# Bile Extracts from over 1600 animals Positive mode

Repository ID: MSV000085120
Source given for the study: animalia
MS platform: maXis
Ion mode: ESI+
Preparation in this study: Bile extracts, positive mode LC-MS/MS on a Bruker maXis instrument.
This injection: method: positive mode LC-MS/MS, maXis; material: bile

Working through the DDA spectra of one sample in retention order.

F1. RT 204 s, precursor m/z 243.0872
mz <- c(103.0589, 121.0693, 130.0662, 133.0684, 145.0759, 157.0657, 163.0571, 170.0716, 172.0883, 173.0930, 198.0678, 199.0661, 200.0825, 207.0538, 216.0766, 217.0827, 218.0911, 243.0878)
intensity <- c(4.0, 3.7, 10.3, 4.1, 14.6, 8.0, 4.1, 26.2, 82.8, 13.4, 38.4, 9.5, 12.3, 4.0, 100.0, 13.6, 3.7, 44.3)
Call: [M+H]+, C12H10N4O2, Cc1cc2nc3[nH]c(=O)[nH]c(=O)c3nc2cc1C, lumichrome [level 2] Stereochemistry is not determined.
Peaks:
m/z 243.0878 precursor
m/z 216.0766 C11H10N3O2+ (loss of HCN)
m/z 200.0825 C11H10N3O+ (loss of HNCO)
m/z 198.0678 C11H8N3O+ (loss of CH3NO)
m/z 172.0883 C10H10N3+ (loss of C2HNO2)
m/z 170.0716 C10H8N3+ (loss of C2H3NO2)
m/z 145.0759 C9H9N2+ (loss of C3H2N2O2)
m/z 130.0662 C9H8N+ (loss of C3H3N3O2)

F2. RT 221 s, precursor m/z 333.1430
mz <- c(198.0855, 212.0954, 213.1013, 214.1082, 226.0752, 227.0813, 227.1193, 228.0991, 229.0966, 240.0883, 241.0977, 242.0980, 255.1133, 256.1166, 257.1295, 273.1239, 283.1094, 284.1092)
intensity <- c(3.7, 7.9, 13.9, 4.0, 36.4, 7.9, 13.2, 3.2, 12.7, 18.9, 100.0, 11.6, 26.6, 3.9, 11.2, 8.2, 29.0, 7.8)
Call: Likely formula C17H20N2O5 ([M+H]+, ion C17H21N2O5+). (p = 0.93).
Peaks:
m/z 283.1094 C16H15N2O3+ (loss of CH6O2)
m/z 273.1239 C15H17N2O3+ (loss of C2H4O2)
m/z 257.1295 C15H17N2O2+ (loss of C2H4O3)
m/z 255.1133 C15H15N2O2+ (loss of C2H6O3)
m/z 241.0977 C14H13N2O2+ (loss of C3H8O3)
m/z 240.0883 C11H14NO5+ (loss of C6H7N)
m/z 229.0966 C13H13N2O2+ (loss of C4H8O3)
m/z 227.1193 C14H15N2O+ (loss of C3H6O4)
m/z 213.1013 C13H13N2O+ (loss of C4H8O4)

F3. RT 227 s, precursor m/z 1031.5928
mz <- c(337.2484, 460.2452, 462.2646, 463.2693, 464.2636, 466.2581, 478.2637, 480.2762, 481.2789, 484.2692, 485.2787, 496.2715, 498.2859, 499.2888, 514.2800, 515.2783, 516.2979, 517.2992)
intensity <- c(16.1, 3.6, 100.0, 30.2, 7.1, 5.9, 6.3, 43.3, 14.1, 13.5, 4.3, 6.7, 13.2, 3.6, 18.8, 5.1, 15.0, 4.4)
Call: The ion is C52H91N2O14S2+. Likely class: Steroids and steroid derivatives. (p = 1.00).
Candidates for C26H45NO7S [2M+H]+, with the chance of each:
0.30 Taurocholic acid, CC(CCC(=O)NCCS(=O)(=O)O)C1CCC2C3C(O)CC4CC(O)CCC4(C)C3CC(O)C12C
0.03 CC1CC(O)CC2CC(O)C3C(CC(O)C4(C)C(C(C)CCC(=O)NCCS(=O)(=O)O)CCC34)C12
0.67 none of these
Peaks:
m/z 337.2484 C19H33N2O3+

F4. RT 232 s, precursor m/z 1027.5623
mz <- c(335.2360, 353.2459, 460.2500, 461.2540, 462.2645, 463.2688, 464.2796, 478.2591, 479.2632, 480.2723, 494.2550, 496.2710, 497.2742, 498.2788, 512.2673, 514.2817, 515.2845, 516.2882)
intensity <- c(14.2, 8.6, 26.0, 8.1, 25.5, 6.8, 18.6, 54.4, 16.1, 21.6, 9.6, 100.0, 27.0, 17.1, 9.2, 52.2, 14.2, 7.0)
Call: The ion is C52H87N2O14S2+. Likely class: Steroids and steroid derivatives. (p = 0.99)

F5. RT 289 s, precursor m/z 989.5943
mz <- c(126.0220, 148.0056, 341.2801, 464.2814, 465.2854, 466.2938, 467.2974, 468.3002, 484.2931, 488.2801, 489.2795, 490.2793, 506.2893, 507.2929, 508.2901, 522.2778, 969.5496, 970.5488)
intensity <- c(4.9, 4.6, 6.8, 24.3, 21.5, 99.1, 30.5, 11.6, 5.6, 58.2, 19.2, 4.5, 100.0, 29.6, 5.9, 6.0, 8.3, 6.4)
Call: The ion is C52H90N2NaO10S2+. (p = 1.00).
Peaks:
m/z 148.0056 C4H6NO3S+
m/z 126.0220 C2H8NO3S+

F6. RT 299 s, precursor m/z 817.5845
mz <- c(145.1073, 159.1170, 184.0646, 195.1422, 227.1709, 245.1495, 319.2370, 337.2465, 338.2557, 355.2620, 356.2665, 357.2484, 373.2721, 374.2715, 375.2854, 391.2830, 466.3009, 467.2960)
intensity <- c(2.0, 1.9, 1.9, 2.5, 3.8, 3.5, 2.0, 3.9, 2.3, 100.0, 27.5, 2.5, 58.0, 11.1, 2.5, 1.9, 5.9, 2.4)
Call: The ion is C48H81O10+. (p = 1.00).
Candidates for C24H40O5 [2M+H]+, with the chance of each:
0.30 cholic acid, CC(CCC(=O)O)C1CCC2C3C(O)CC4CC(O)CCC4(C)C3CC(O)C12C
0.70 none of these
Peaks:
m/z 373.2721 C24H37O3+
m/z 355.2620 C24H35O2+

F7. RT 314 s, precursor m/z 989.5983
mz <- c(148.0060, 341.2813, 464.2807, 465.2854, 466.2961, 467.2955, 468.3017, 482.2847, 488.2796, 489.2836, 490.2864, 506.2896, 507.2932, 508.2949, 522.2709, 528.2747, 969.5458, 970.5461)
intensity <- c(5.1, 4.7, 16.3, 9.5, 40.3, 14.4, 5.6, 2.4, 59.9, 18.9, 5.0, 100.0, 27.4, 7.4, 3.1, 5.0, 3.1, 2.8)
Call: The ion is C52H90N2NaO10S2+. (p = 1.00).
Candidates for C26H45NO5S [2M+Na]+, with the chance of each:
0.30 Taurolithocholic acid, CC(CCC(=O)NCCS(=O)(=O)O)C1CCC2C3CCC4CC(O)CCC4(C)C3CCC12C
0.04 CC(CCC(=O)NCCS(=O)(=O)O)C1CCC2C3CCC4CC(O)CCC4(C)C3CC(C)C12
0.04 CC(CCC(=O)NCCS(=O)(=O)O)C1CCC2C3C(O)CC4CCCCC4(C)C3CCC12C
0.62 none of these
Peaks:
m/z 148.0060 C4H6NO3S+

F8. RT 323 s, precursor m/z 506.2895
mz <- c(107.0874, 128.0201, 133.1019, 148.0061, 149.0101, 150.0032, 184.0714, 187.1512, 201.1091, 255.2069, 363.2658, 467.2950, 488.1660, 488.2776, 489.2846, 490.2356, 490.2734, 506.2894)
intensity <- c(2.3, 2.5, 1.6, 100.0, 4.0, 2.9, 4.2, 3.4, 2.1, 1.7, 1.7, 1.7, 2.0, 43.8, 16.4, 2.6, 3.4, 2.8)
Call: [M+Na]+ of C26H45NO5S. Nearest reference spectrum Taurolithocholic acid, OS(=O)(=O)CCNC(=O)CCC(C)C1CCC2C3CCC4CC(O)CCC4(C)C3CCC12C; the fit is partial, so an isomer is as likely. Could also be CC(CCC(=O)NCCS(=O)(=O)O)C1CCC2C3CCC4CCCCC4(C)C3CC(O)C12C.
Peaks:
m/z 506.2894 precursor
m/z 488.2776 C26H43NNaO4S+ (loss of H2O)
m/z 148.0061 C4H6NO3S+

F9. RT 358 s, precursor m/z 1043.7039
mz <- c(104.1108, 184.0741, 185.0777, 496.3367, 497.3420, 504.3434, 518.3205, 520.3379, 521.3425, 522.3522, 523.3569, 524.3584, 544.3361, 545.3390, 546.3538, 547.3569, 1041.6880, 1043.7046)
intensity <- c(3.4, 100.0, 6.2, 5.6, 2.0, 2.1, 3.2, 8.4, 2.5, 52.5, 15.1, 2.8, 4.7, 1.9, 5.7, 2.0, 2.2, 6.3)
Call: The ion is C52H105N2O14P2+. Likely class: Glycerophospholipids. (p = 0.90)

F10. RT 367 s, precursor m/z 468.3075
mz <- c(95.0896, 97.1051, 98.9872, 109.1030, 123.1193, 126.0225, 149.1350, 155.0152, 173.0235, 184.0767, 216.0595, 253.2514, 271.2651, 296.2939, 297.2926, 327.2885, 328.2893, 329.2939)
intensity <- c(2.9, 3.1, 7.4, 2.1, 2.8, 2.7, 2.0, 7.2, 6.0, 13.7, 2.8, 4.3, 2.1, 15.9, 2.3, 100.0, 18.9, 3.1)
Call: The ion is C22H47NO7P+. (p = 1.00).
Peaks:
m/z 327.2885 C20H39O3+ (loss of C2H8NO4P)
m/z 296.2939 C19H38NO+ (loss of C3H9O6P)
m/z 253.2514 C17H33O+
m/z 184.0767 C12H10NO+

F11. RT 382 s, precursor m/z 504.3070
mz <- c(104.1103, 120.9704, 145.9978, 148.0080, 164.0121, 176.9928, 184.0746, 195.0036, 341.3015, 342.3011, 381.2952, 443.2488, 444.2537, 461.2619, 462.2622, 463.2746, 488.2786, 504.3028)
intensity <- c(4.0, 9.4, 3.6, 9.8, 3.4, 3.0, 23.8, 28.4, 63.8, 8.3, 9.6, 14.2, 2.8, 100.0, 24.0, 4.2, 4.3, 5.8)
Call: Lipid LPE 18:0 (C23H48NO7P, [M+Na]+); chains and positions are not fixed. (p = 0.91).
Peaks:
m/z 504.3028 precursor
m/z 488.2786 C22H44NNaO7P+ (loss of CH4)
m/z 462.2622 C20H42NNaO7P+ (loss of C3H6)
m/z 461.2619 C21H43NaO7P+ (loss of C2H5N)
m/z 443.2488 C21H41NaO6P+ (loss of C2H7NO)
m/z 381.2952 C21H42NaO4+ (loss of C2H6NO3P)
m/z 342.3011 C20H40NO3+ (loss of C3H8NaO4P)
m/z 341.3015 C21H41O3+ (loss of C2H7NNaO4P)

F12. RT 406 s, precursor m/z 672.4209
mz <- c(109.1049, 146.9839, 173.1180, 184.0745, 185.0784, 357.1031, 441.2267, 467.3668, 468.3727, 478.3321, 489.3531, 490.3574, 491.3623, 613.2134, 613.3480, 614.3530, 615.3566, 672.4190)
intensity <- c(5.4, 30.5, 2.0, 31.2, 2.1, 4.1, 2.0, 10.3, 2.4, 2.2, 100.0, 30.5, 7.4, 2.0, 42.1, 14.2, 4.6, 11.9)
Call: Lipid PC 25:1;O (C33H64NO9P, [M+Na]+); chains and positions are not fixed. (p = 0.98).
Peaks:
m/z 672.4190 precursor
m/z 613.3480 C30H55NaO9P+ (loss of C3H9N)
m/z 146.9839 C4H4O4P+

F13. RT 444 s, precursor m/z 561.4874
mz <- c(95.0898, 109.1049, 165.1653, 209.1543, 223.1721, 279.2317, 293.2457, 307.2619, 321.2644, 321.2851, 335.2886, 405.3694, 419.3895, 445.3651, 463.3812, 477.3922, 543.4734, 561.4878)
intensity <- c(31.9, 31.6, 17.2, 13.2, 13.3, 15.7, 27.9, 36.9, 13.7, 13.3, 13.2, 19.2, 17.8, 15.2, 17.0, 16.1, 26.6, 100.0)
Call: The ion is C36H65O4+. (p = 0.99).
Peaks:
m/z 561.4878 precursor
m/z 543.4734 C36H63O3+ (loss of H2O)
m/z 477.3922 C30H53O4+ (loss of C6H12)
m/z 463.3812 C29H51O4+ (loss of C7H14)
m/z 445.3651 C29H49O3+ (loss of C7H16O)
m/z 419.3895 C28H51O2+ (loss of C8H14O2)
m/z 405.3694 C27H49O2+ (loss of C9H16O2)
m/z 307.2619 C20H35O2+
m/z 293.2457 C19H33O2+
m/z 279.2317 C18H31O2+
m/z 209.1543 C13H21O2+
m/z 165.1653 C12H21+

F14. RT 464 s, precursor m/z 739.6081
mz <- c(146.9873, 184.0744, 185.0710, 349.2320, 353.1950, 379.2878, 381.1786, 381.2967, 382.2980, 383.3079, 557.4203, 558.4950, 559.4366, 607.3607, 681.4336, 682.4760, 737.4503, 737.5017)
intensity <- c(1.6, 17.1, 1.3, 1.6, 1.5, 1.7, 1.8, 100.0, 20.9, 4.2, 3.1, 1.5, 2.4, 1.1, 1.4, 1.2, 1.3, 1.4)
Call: The ion is C42H84NaO8+. (p = 0.96)

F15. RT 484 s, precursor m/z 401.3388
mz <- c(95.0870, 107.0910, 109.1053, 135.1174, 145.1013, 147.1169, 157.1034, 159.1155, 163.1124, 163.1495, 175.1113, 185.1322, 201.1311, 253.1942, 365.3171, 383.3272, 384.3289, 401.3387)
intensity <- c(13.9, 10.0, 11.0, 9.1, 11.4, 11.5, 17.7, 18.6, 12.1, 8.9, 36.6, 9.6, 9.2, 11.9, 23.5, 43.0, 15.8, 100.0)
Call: Likely formula C27H44O2 ([M+H]+, ion C27H45O2+). (p = 0.94).
Peaks:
m/z 401.3387 precursor
m/z 383.3272 C27H43O+ (loss of H2O)
m/z 365.3171 C27H41+ (loss of 2 H2O)
m/z 185.1322 C14H17+
m/z 175.1113 C12H15O+
m/z 163.1495 C12H19+
m/z 163.1124 C11H15O+
m/z 159.1155 C12H15+
m/z 147.1169 C11H15+
m/z 145.1013 C11H13+
m/z 135.1174 C10H15+
m/z 95.0870 C7H11+

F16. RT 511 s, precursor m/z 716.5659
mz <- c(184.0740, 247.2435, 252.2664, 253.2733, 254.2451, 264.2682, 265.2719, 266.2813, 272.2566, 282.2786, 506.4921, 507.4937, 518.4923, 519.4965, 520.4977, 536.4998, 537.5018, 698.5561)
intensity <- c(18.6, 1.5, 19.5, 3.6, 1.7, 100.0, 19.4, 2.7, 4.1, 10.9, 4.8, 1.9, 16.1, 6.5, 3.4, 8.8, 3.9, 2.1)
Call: Likely formula C40H77NO9 ([M+H]+, ion C40H78NO9+). (p = 0.99).
Peaks:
m/z 536.4998 C34H66NO3+ (loss of C6H12O6)
m/z 518.4923 C34H64NO2+ (loss of C6H14O7)
m/z 506.4921 C33H64NO2+
m/z 282.2786 C18H36NO+
m/z 272.2566 C16H34NO2+
m/z 264.2682 C18H34N+
m/z 252.2664 C17H34N+
m/z 184.0740 C12H10NO+

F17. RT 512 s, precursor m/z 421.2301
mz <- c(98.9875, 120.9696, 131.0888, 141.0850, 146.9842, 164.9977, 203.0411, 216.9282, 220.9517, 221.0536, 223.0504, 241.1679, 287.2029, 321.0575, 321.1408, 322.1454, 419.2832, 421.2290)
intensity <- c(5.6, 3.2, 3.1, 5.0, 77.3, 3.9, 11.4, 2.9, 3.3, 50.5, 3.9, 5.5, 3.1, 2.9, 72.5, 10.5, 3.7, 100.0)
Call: Likely formula C18H39O7P ([M+Na]+, ion C18H39NaO7P+). (p = 0.98).
Candidates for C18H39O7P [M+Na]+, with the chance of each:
0.17 Tri(butoxyethyl)phosphate, CCCCOCCOP(=O)(OCCOCCCC)OCCOCCCC
0.83 none of these
Peaks:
m/z 421.2290 precursor
m/z 321.1408 C12H27NaO6P+ (loss of C6H12O)
m/z 146.9842 C4H4O4P+
m/z 120.9696 C2H2O4P+

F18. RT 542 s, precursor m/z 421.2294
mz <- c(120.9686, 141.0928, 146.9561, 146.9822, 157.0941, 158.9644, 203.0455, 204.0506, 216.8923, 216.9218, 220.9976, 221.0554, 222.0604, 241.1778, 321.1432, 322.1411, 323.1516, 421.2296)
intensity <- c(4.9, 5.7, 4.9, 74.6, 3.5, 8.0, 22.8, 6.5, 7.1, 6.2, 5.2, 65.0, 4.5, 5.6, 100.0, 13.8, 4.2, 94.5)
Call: Likely formula C18H39O7P ([M+Na]+, ion C18H39NaO7P+). Likely class: Organic phosphoric acids and derivatives. (p = 0.97).
Candidates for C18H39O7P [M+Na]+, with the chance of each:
0.17 Tri(butoxyethyl)phosphate, CCCCOCCOP(=O)(OCCOCCCC)OCCOCCCC
0.83 none of these
Peaks:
m/z 421.2296 precursor
m/z 321.1432 C12H27NaO6P+ (loss of C6H12O)
m/z 146.9822 C2H5NaO4P+
m/z 120.9686 C2H2O4P+

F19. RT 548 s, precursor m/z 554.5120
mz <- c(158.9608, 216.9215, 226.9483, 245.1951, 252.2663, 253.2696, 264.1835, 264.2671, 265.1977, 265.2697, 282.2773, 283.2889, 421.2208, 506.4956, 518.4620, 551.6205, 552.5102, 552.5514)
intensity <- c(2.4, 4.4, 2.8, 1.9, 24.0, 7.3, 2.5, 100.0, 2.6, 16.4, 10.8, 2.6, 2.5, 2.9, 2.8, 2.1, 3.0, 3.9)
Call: Likely formula C34H67NO4 ([M+H]+, ion C34H68NO4+). (p = 0.98).
Peaks:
m/z 282.2773 C18H36NO+
m/z 264.2671 C18H34N+
m/z 252.2663 C17H34N+

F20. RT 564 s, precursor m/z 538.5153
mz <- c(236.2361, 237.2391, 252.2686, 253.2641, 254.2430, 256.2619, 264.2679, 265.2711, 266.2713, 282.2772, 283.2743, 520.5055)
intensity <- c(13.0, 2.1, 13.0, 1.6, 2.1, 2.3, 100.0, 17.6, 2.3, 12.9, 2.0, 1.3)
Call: Level 3: Cer 18:1;O2/16:0 | C34H67NO3 | [M+H]+. Double-bond positions are not determined.
Peaks:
m/z 282.2772 C18H36NO+
m/z 264.2679 C18H34N+
m/z 252.2686 C17H34N+
m/z 236.2361 C16H30N+

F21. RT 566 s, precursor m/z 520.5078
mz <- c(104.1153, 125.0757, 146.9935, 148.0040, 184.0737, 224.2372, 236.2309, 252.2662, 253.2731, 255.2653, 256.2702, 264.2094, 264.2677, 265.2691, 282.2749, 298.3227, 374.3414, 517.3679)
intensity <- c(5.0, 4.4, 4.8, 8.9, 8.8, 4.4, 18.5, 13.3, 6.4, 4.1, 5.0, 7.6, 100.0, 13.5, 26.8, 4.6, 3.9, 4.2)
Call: Cer 18:1;O2/16:0, C34H67NO3, [M+H-H2O]+; ceramide by its class-specific fragments. Double-bond positions are not determined.
Peaks:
m/z 264.2677 C18H34N+
m/z 252.2662 C17H34N+
m/z 224.2372 C15H30N+

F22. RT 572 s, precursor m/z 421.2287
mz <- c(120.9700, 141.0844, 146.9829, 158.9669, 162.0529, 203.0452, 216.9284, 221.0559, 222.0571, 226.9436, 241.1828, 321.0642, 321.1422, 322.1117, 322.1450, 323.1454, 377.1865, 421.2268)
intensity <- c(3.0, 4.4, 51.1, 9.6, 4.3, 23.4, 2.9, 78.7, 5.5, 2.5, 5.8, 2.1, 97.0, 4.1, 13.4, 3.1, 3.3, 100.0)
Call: Neutral formula C18H39O7P ([M+Na]+); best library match Tri(butoxyethyl)phosphate, SMILES CCCCOCCOP(=O)(OCCOCCCC)OCCOCCCC.
Peaks:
m/z 321.1422 C12H27NaO6P+ (loss of C6H12O)
m/z 120.9700 C2H2O4P+

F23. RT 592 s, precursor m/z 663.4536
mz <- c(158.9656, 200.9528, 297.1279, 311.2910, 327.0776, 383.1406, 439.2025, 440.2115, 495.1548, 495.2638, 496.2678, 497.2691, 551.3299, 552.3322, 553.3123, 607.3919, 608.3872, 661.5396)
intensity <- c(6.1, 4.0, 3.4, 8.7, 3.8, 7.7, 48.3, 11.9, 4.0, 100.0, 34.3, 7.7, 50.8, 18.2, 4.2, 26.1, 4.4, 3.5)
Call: [M+H]+ of Tris(2,4-di-tert-butylphenyl)phosphate (C42H63O4P); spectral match. CC(C)(C)c1ccc(OP(=O)(Oc2ccc(C(C)(C)C)cc2C(C)(C)C)Oc2ccc(C(C)(C)C)cc2C(C)(C)C)c(C(C)(C)C)c1 No standard was run, so an isomer is possible.
Peaks:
m/z 607.3919 C38H56O4P+ (loss of C4H8)
m/z 551.3299 C34H48O4P+ (loss of C8H16)
m/z 495.2638 C30H40O4P+ (loss of C12H24)
m/z 439.2025 C26H32O4P+
m/z 383.1406 C22H24O4P+

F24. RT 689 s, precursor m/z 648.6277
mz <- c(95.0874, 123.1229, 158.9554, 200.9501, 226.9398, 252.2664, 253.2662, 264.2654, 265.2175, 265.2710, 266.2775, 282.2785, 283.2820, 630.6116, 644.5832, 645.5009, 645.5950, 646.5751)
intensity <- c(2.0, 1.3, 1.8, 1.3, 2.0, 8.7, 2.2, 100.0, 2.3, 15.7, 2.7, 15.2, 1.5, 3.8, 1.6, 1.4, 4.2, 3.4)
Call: ceramide; Cer 18:1;O2/24:1; C42H81NO3; [M+H]+.
Peaks:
m/z 282.2785 C18H36NO+
m/z 252.2664 C17H34N+

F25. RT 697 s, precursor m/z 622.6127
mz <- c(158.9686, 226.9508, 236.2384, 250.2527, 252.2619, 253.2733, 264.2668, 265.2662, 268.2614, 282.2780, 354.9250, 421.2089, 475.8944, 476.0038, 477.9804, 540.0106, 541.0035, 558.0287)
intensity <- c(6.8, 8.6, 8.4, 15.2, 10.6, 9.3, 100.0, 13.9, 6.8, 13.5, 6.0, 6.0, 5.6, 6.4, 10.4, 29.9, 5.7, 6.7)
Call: Fragments are those of a ceramide. Mass fits Cer 18:1;O2/22:0, C40H79NO3, as [M+H]+. Double-bond positions are not determined.
Peaks:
m/z 282.2780 C18H36NO+
m/z 268.2614 C17H34NO+
m/z 264.2668 C18H34N+
m/z 250.2527 C17H32N+
m/z 236.2384 C16H30N+

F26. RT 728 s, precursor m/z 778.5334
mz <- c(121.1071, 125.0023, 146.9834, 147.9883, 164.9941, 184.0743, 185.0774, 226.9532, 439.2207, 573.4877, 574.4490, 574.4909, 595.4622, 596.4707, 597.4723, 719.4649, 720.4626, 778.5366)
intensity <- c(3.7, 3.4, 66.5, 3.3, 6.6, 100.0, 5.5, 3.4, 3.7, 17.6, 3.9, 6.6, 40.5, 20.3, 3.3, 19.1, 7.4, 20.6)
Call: Lipid PC 36:6 (C44H76NO8P, [M+H]+); chains and positions are not fixed. (p = 0.95).
Peaks:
m/z 720.4626 C40H67NO8P+ (loss of C4H10)
m/z 719.4649 C41H68O8P+ (loss of C3H9N)
m/z 573.4877 C37H65O4+
m/z 164.9941 C4H6O5P+
m/z 146.9834 C4H4O4P+

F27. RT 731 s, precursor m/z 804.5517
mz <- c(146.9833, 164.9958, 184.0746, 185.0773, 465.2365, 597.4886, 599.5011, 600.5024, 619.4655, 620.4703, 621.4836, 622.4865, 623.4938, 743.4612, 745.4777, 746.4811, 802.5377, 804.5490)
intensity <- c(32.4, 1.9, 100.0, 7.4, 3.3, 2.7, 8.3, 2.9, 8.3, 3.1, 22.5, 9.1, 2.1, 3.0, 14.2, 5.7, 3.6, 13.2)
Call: Lipid PC 38:7 (C46H78NO8P, [M+H]+); chains and positions are not fixed. (p = 0.92).
Peaks:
m/z 804.5490 precursor
m/z 745.4777 C43H70O8P+ (loss of C3H9N)
m/z 619.4655 C34H68O7P+ (loss of C12H11NO)
m/z 146.9833 C4H4O4P+

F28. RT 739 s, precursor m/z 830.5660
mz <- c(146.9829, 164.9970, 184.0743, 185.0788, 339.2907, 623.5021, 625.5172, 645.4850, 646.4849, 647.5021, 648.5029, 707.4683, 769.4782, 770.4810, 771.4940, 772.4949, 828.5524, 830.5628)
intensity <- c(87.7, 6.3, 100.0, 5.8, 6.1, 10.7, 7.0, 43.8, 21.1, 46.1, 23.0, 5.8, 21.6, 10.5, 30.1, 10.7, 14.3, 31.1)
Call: The ion is C46H82NNaO8P+. (p = 0.94).
Peaks:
m/z 830.5628 precursor
m/z 771.4940 C43H73NaO8P+ (loss of C3H9N)
m/z 339.2907 C21H39O3+
